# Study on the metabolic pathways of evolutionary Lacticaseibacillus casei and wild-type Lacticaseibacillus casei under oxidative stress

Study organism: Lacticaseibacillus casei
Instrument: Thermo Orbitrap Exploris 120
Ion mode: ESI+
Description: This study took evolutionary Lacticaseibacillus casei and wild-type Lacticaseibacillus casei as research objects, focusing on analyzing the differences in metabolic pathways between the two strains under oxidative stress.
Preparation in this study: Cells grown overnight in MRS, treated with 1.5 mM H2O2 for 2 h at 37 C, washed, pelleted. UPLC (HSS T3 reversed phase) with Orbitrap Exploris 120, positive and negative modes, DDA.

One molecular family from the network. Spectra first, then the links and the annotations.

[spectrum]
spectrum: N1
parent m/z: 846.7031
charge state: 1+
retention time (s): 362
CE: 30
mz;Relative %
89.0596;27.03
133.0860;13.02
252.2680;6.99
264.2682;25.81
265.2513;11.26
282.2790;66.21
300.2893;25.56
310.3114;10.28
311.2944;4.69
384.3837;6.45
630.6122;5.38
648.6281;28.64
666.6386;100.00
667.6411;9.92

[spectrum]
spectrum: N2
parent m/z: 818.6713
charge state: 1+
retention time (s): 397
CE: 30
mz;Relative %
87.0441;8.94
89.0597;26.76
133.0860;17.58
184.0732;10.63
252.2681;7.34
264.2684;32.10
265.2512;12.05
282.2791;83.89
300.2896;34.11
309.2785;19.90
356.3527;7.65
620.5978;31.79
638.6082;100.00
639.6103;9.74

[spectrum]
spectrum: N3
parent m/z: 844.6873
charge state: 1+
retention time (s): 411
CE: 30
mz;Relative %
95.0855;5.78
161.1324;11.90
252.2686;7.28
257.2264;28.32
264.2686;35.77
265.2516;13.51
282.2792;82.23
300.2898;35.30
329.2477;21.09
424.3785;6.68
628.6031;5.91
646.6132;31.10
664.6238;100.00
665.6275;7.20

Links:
N2 to N1: +28.0317, +C2H4
N2 to N3: +26.0160, +C2H2

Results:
N2: Ion C46H92NO10+, likely [M+H]+ of C46H91NO10; structure open. Likely class: Sphingolipids. Estimated probability 0.99.
N1: Ion C48H96NO10+, likely [M+H]+ of C48H95NO10; structure open. Likely class: Sphingolipids.
N3: Ion C48H94NO10+, likely [M+H]+ of C48H93NO10; structure open. Likely class: Sphingolipids.
